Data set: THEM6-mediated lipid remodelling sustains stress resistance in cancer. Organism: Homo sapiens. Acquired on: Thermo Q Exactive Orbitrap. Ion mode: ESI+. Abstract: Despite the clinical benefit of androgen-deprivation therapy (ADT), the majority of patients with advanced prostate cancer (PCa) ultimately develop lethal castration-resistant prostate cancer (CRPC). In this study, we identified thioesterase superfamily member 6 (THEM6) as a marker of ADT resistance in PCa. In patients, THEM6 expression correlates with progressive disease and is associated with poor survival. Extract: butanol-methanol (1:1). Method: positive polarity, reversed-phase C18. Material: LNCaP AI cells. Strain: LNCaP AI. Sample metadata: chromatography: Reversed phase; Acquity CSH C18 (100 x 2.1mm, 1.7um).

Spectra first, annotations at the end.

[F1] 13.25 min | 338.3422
57.0703, 15 (C4H9+)
69.0701, 11 (C5H9+)
71.0856, 12 (C5H11+)
81.0699, 8 (C6H9+)
83.0856, 21 (C6H11+)
85.1013, 8 (C6H13+)
95.0854, 15 (C7H11+)
97.1013, 25 (C7H13+)
100.0756, 4 (C5H10NO+)
109.1011, 13 (C8H13+)
111.0804, 5 (C7H11O+)
111.1168, 18 (C8H15+)
114.0914, 8 (C6H12NO+)
121.1011, 11 (C9H13+)
128.1068, 4 (C7H14NO+)
135.1169, 14 (C10H15+)
142.1230, 5 (C8H16NO+)
149.1330, 15 (C11H17+)
163.1479, 4 (C12H19+)
303.3049, 35 (C22H39+ (H2O + NH3 lost))
321.3154, 36 (C22H41O+ (NH3 lost))
338.3417, 100 (C22H44NO+ precursor)
[F2] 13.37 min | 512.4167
62.9657, 6
89.0597, 86 (C4H9O2+)
119.0614, 8
133.0859, 100 (C6H13O3+)
177.1121, 40 (C8H17O4+)
185.2401, 7
202.9445, 7
256.2628, 17 (C16H34NO+)
270.0820, 8
327.2020, 75 (C14H31O8+)
[F3] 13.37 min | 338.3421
57.0702, 11 (C4H9+)
69.0701, 12 (C5H9+)
71.0856, 11 (C5H11+)
81.0699, 15 (C6H9+)
83.0855, 24 (C6H11+)
85.1009, 5 (C6H13+)
95.0856, 12 (C7H11+)
97.1013, 31 (C7H13+)
100.0758, 8 (C5H10NO+)
109.1010, 7 (C8H13+)
111.1168, 18 (C8H15+)
114.0914, 10 (C6H12NO+)
121.1013, 12 (C9H13+)
123.1168, 9 (C9H15+)
125.1325, 8 (C9H17+)
128.1072, 9 (C7H14NO+)
135.1170, 18 (C10H15+)
139.1122, 5 (C9H15O+)
149.1329, 15 (C11H17+)
303.3043, 32 (C22H39+ (H2O + NH3 lost))
321.3146, 34 (C22H41O+ (NH3 lost))
338.3417, 100 (C22H44NO+ precursor)
[F4] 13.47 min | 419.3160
50.0162, 3
57.0703, 29 (C4H9+)
71.0858, 100 (C5H11+)
85.1013, 37 (C6H13+)
135.0773, 4
149.0235, 98 (C8H5O3+)
167.0342, 3
207.0990, 8
[F5] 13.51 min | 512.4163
58.0905, 5
89.0598, 74 (C4H9O2+)
133.0861, 100 (C6H13O3+)
164.1023, 8
177.1125, 31 (C8H17O4+)
256.2638, 15 (C16H34NO+)
262.1929, 7
283.2612, 13
327.2016, 70 (C14H31O8+)
334.9667, 7
362.1236, 7
[F6] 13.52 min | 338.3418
57.0702, 11 (C4H9+)
69.0700, 14 (C5H9+)
71.0857, 10 (C5H11+)
81.0699, 10 (C6H9+)
83.0856, 18 (C6H11+)
85.1014, 8 (C6H13+)
95.0857, 15 (C7H11+)
97.1014, 27 (C7H13+)
100.0758, 9 (C5H10NO+)
109.1015, 10 (C8H13+)
111.1168, 13 (C8H15+)
114.0917, 4 (C6H12NO+)
121.1014, 9 (C9H13+)
123.1169, 4 (C9H15+)
125.1330, 9 (C9H17+)
128.1073, 4 (C7H14NO+)
135.1167, 7 (C10H15+)
149.1329, 13 (C11H17+)
163.1478, 4 (C12H19+)
303.3052, 24 (C22H39+ (H2O + NH3 lost))
321.3155, 41 (C22H41O+ (NH3 lost))
338.3419, 100 (C22H44NO+ precursor)
[F7] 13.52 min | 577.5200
57.0701, 20 (C4H9+)
67.0872, 4
69.0700, 7 (C5H9+)
71.0857, 10 (C5H11+)
81.0699, 9 (C6H9+)
83.0855, 12 (C6H11+)
95.0856, 29 (C7H11+)
97.1015, 12 (C7H13+)
109.1010, 6 (C8H13+)
114.0712, 5
121.1008, 6 (C9H13+)
123.1171, 6 (C9H15+)
130.9856, 5
239.2355, 9
265.2513, 8
322.9662, 6
577.5179, 100 (C37H69O4+ precursor)
[F8] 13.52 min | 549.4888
57.0702, 12 (C4H9+)
67.0543, 6 (C5H7+)
69.0701, 12 (C5H9+)
71.0858, 13 (C5H11+)
81.0702, 13 (C6H9+)
83.0857, 8 (C6H11+)
85.1011, 13 (C6H13+)
95.0856, 23 (C7H11+)
97.1012, 21 (C7H13+)
109.1009, 22 (C8H13+)
211.2050, 10 (C14H27O+)
236.9928, 6
525.6083, 7
530.5239, 6
549.4882, 100 (C35H65O4+ precursor)
[F9] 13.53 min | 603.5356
57.0703, 3 (C4H9+)
62.9488, 3
69.0701, 16 (C5H9+)
81.0700, 22 (C6H9+)
83.0856, 21 (C6H11+)
95.0855, 26 (C7H11+)
97.1012, 8 (C7H13+)
107.0857, 4 (C8H11+)
109.1012, 14 (C8H13+)
121.1012, 7 (C9H13+)
135.1175, 8 (C10H15+)
149.1318, 6 (C11H17+)
166.8872, 3
265.2525, 23 (C18H33O+)
395.0213, 4
398.4536, 4
564.4460, 4
603.5353, 100 (C39H71O4+ precursor)
[F10] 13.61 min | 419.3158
57.0702, 42 (C4H9+)
71.0857, 99 (C5H11+)
85.1012, 56 (C6H13+)
107.0495, 6 (C7H7O+)
127.1489, 5 (C9H19+)
149.0235, 100 (C8H5O3+)
149.9236, 4
177.0884, 7
180.0529, 5
182.9749, 5
207.0994, 8
400.9157, 5
[F11] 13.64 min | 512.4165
52.8940, 6
64.9162, 5
89.0596, 100 (C4H9O2+)
133.0860, 89 (C6H13O3+)
177.1123, 27 (C8H17O4+)
189.8190, 8
256.2650, 22
283.1741, 8 (C12H27O7+)
315.0954, 7
327.2011, 91 (C14H31O8+)
336.9588, 8
[F12] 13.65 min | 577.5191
55.0546, 2 (C4H7+)
57.0703, 13 (C4H9+)
67.0545, 8 (C5H7+)
69.0701, 11 (C5H9+)
71.0857, 13 (C5H11+)
81.0699, 18 (C6H9+)
83.0856, 20 (C6H11+)
85.1012, 11 (C6H13+)
95.0856, 28 (C7H11+)
97.1013, 13 (C7H13+)
107.0858, 1 (C8H11+)
109.1010, 14 (C8H13+)
111.1171, 5 (C8H15+)
121.1013, 7 (C9H13+)
123.1170, 9 (C9H15+)
135.1171, 7 (C10H15+)
137.1325, 2 (C10H17+)
149.1333, 2 (C11H17+)
165.1642, 2 (C12H21+)
239.2371, 7 (C16H31O+)
265.2516, 14 (C18H33O+)
577.5187, 100 (C37H69O4+ precursor)
[F13] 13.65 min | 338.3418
57.0702, 10 (C4H9+)
69.0700, 9 (C5H9+)
71.0856, 9 (C5H11+)
81.0700, 11 (C6H9+)
83.0855, 22 (C6H11+)
85.1012, 4 (C6H13+)
95.0855, 16 (C7H11+)
97.1012, 19 (C7H13+)
100.0758, 5 (C5H10NO+)
109.1012, 15 (C8H13+)
111.1169, 20 (C8H15+)
114.0915, 13 (C6H12NO+)
121.1010, 5 (C9H13+)
123.1170, 8 (C9H15+)
125.1329, 8 (C9H17+)
128.1069, 8 (C7H14NO+)
135.1169, 13 (C10H15+)
149.1326, 13 (C11H17+)
156.1383, 4 (C9H18NO+)
303.3044, 32 (C22H39+ (H2O + NH3 lost))
321.3153, 40 (C22H41O+ (NH3 lost))
338.3417, 100 (C22H44NO+ precursor)
[F14] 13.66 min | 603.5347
55.0546, 5 (C4H7+)
57.0703, 6 (C4H9+)
67.0545, 12 (C5H7+)
69.0700, 13 (C5H9+)
71.0856, 3 (C5H11+)
81.0700, 24 (C6H9+)
83.0856, 16 (C6H11+)
93.0701, 5 (C7H9+)
95.0856, 24 (C7H11+)
97.1012, 17 (C7H13+)
107.0857, 5 (C8H11+)
109.1012, 18 (C8H13+)
111.1171, 7 (C8H15+)
121.1012, 13 (C9H13+)
123.1171, 6 (C9H15+)
135.1169, 13 (C10H15+)
137.1326, 2 (C10H17+)
149.1325, 8 (C11H17+)
151.1482, 4 (C11H19+)
247.2421, 10 (C18H31+)
265.2528, 24 (C18H33O+)
603.5344, 100 (C39H71O4+ precursor)
[F15] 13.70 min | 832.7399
94.0886, 12
95.0859, 15 (C7H11+)
198.1290, 12
278.9808, 14
311.2583, 20 (C19H35O3+)
320.0026, 14
339.8616, 15
439.5393, 15
535.4700, 14
547.4713, 25 (C35H63O4+)
561.4892, 100 (C36H65O4+)
752.4529, 14
[F16] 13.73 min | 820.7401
69.0699, 4
81.0699, 10 (C6H9+)
83.0857, 9 (C6H11+)
95.0855, 13 (C7H11+)
97.1010, 8 (C7H13+)
109.1013, 11 (C8H13+)
111.1172, 3
121.1012, 3
123.1168, 4
135.1169, 3
149.1332, 3
200.9212, 3
237.2214, 8 (C16H29O+)
265.2520, 11 (C18H33O+)
285.2426, 3
521.4564, 100 (C33H61O4+)
535.4614, 3
547.4737, 20 (C35H63O4+)
549.4876, 79 (C35H65O4+)
575.5023, 48 (C37H67O4+)
577.5173, 5 (C37H69O4+)
603.5394, 18
[F17] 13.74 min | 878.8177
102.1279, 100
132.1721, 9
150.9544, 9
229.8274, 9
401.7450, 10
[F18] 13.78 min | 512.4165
64.9093, 5
89.0598, 77 (C4H9O2+)
133.0859, 100 (C6H13O3+)
151.1972, 5
177.1123, 38 (C8H17O4+)
256.2639, 13 (C16H34NO+)
327.2003, 62 (C14H31O8+)
349.1644, 6
[F19] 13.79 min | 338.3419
57.0703, 11 (C4H9+)
69.0701, 10 (C5H9+)
71.0856, 9 (C5H11+)
81.0700, 12 (C6H9+)
83.0857, 16 (C6H11+)
95.0857, 12 (C7H11+)
97.1013, 23 (C7H13+)
109.1011, 11 (C8H13+)
111.1169, 13 (C8H15+)
114.0915, 9 (C6H12NO+)
123.1167, 9 (C9H15+)
125.1326, 9 (C9H17+)
128.1075, 4 (C7H14NO+)
135.1170, 12 (C10H15+)
139.1119, 4 (C9H15O+)
142.1230, 8 (C8H16NO+)
149.1326, 10 (C11H17+)
163.1484, 5 (C12H19+)
177.1640, 5 (C13H21+)
303.3057, 24 (C22H39+ (H2O + NH3 lost))
321.3147, 30 (C22H41O+ (NH3 lost))
338.3419, 100 (C22H44NO+ precursor)
[F20] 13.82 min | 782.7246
74.0056, 20
150.8383, 20
392.7123, 28
492.2316, 26
495.4424, 30 (C31H59O4+)
509.4568, 96 (C32H61O4+)
523.4733, 34 (C33H63O4+)
537.4849, 100
541.9910, 24
577.6739, 24
668.1135, 25
[F21] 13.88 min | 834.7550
146.9767, 12
151.0609, 13 (C5H11O5+)
535.4715, 100 (C34H63O4+)
545.7012, 14
563.5016, 57 (C36H67O4+)
[F22] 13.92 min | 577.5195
55.0546, 4 (C4H7+)
57.0702, 15 (C4H9+)
67.0545, 9 (C5H7+)
69.0701, 12 (C5H9+)
71.0857, 16 (C5H11+)
81.0700, 20 (C6H9+)
83.0856, 19 (C6H11+)
85.1012, 13 (C6H13+)
95.0856, 31 (C7H11+)
97.1013, 15 (C7H13+)
109.1013, 18 (C8H13+)
111.1169, 6 (C8H15+)
121.1012, 7 (C9H13+)
123.1169, 9 (C9H15+)
135.1168, 6 (C10H15+)
137.1325, 4 (C10H17+)
149.1324, 4 (C11H17+)
151.1482, 3 (C11H19+)
239.2370, 11 (C16H31O+)
247.2419, 3 (C18H31+)
265.2527, 12 (C18H33O+)
577.5194, 100 (C37H69O4+ precursor)
[F23] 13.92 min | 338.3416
57.0703, 7 (C4H9+)
69.0700, 12 (C5H9+)
71.0857, 15 (C5H11+)
81.0700, 13 (C6H9+)
83.0856, 23 (C6H11+)
85.1013, 5 (C6H13+)
95.0857, 14 (C7H11+)
97.1015, 21 (C7H13+)
100.0757, 5 (C5H10NO+)
109.1016, 7 (C8H13+)
111.1170, 20 (C8H15+)
114.0914, 11 (C6H12NO+)
123.1170, 5 (C9H15+)
125.0960, 5 (C8H13O+)
125.1328, 13 (C9H17+)
128.1069, 6 (C7H14NO+)
135.1169, 6 (C10H15+)
149.1326, 5 (C11H17+)
163.1483, 5 (C12H19+)
303.3041, 38 (C22H39+ (H2O + NH3 lost))
321.3157, 35 (C22H41O+ (NH3 lost))
338.3416, 100 (C22H44NO+ precursor)
[F24] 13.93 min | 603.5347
55.0546, 5 (C4H7+)
57.0702, 5 (C4H9+)
69.0701, 17 (C5H9+)
81.0700, 21 (C6H9+)
83.0856, 19 (C6H11+)
93.0700, 4 (C7H9+)
95.0856, 29 (C7H11+)
97.1013, 20 (C7H13+)
107.0856, 4 (C8H11+)
109.1013, 18 (C8H13+)
111.1169, 7 (C8H15+)
113.0962, 4 (C7H13O+)
121.1013, 13 (C9H13+)
123.1169, 6 (C9H15+)
135.1169, 13 (C10H15+)
149.1326, 8 (C11H17+)
151.1483, 4 (C11H19+)
163.1483, 4 (C12H19+)
165.1640, 4 (C12H21+)
247.2418, 7 (C18H31+)
265.2527, 25 (C18H33O+)
603.5352, 100 (C39H71O4+ precursor)
[F25] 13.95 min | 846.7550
67.0545, 9 (C5H7+)
81.0699, 19 (C6H9+)
95.0857, 24 (C7H11+)
97.1013, 13 (C7H13+)
109.1014, 12 (C8H13+)
121.1015, 18 (C9H13+)
123.1171, 11 (C9H15+)
135.1174, 19 (C10H15+)
219.2117, 10 (C16H27+)
237.2210, 11 (C16H29O+)
265.2521, 9 (C18H33O+)
285.2434, 12 (C17H33O3+)
311.2583, 24 (C19H35O3+)
313.2748, 12 (C19H37O3+)
339.2886, 21 (C21H39O3+)
547.4730, 59 (C35H63O4+)
549.4886, 69 (C35H65O4+)
573.4867, 23 (C37H65O4+)
575.5038, 100 (C37H67O4+)
577.5181, 14 (C37H69O4+)
601.5183, 16 (C39H69O4+)
603.5331, 14 (C39H71O4+)

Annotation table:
F1 (338.3422): C22H43NO, seen as [M+H]+: FA 22:1 amide. Compound class: fatty acid amide.
F2 (512.4167): C26H58NO8+; most likely C26H54O8 as [M+NH4]+. No structure assigned. Likely class: Organooxygen compounds.
Possible structures for C26H54O8 [M+NH4]+ (probability): Dodecylheptaglycol, CCCCCCCCCCCCOCCOCCOCCOCCOCCOCCOCCO, p=0.30 | CCCCCCCCCCC(C)OCCOCCOCCOCCOCCOCCOCCO (in silico), p=0.05 | none of these, p=0.65
F3 (338.3421): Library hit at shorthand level: FA 22:1 amide | C22H43NO | [M+H]+. (fatty acid amide)
F4 (419.3160): Formula C26H42O4 ([M+H]+), rings plus double bonds: 6. No structure assigned.
F5 (512.4163): C26H58NO8+; most likely C26H54O8 as [M+NH4]+. No structure assigned. Likely class: Organooxygen compounds.
Possible structures for C26H54O8 [M+NH4]+ (probability): Dodecylheptaglycol, CCCCCCCCCCCCOCCOCCOCCOCCOCCOCCOCCO, p=0.30 | CCCCCCCCCCC(C)OCCOCCOCCOCCOCCOCCOCCO (in silico), p=0.05 | none of these, p=0.65
F6 (338.3418): C22H43NO, seen as [M+H]+: FA 22:1 amide. Compound class: fatty acid amide.
F7 (577.5200): Ion formula C37H69O4+; adduct and structure open. Likely class: Glycerolipids.
F8 (549.4888): Ion formula C35H65O4+; adduct and structure open. Likely class: Glycerolipids.
F9 (603.5356): C39H71O4+; most likely C39H72O5 as [M+H-H2O]+. No structure assigned. Likely class: Glycerolipids.
F10 (419.3158): Formula only (level 4): ion C26H43O4+; adduct uncertain.
F11 (512.4165): C26H58NO8+; most likely C26H54O8 as [M+NH4]+. No structure assigned. Likely class: Organooxygen compounds.
Possible structures for C26H54O8 [M+NH4]+ (probability): Dodecylheptaglycol, CCCCCCCCCCCCOCCOCCOCCOCCOCCOCCOCCO, p=0.30 | CCCCCCCCCCC(C)OCCOCCOCCOCCOCCOCCOCCO (in silico), p=0.05 | none of these, p=0.65
F12 (577.5191): Tentative composition C37H69O4+.
F13 (338.3418): Lipid FA 22:1 amide (C22H43NO, [M+H]+), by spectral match. Belongs to fatty acid amide.
F14 (603.5347): Ion formula C39H71O4+; adduct and structure open. Likely class: Glycerolipids.
F15 (832.7399): triacylglycerol; TG 49:3; C52H94O6; [M+NH4]+.
F16 (820.7401): triacylglycerol; TG 48:2; C51H94O6; [M+NH4]+.
F17 (878.8177): Ion formula C55H108NO6+; adduct and structure open.
F18 (512.4165): C26H58NO8+; most likely C26H54O8 as [M+NH4]+. No structure assigned. Likely class: Organooxygen compounds.
Possible structures for C26H54O8 [M+NH4]+ (probability): Dodecylheptaglycol, CCCCCCCCCCCCOCCOCCOCCOCCOCCOCCOCCO, p=0.30 | CCCCCCCCCCC(C)OCCOCCOCCOCCOCCOCCOCCO (in silico), p=0.05 | none of these, p=0.65
F19 (338.3419): C22H43NO, seen as [M+H]+: FA 22:1 amide. Class: fatty acid amide.
F20 (782.7246): Lipid: TG 45:0 (C48H92O6, [M+NH4]+).
F21 (834.7550): C52H100NO6+; most likely C52H96O6 as [M+NH4]+. No structure assigned. Likely class: Glycerolipids.
F22 (577.5195): Ion formula C37H69O4+; adduct and structure open. Likely class: Glycerolipids.
F23 (338.3416): [M+H]+ of FA 22:1 amide, C22H43NO; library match, given at the level the spectrum supports. Compound class: fatty acid amide.
F24 (603.5347): Ion formula C39H71O4+; adduct and structure open. Likely class: Glycerolipids.
F25 (846.7550): [M+NH4]+ of TG 50:3, C53H96O6 (rule-based lipid annotation).
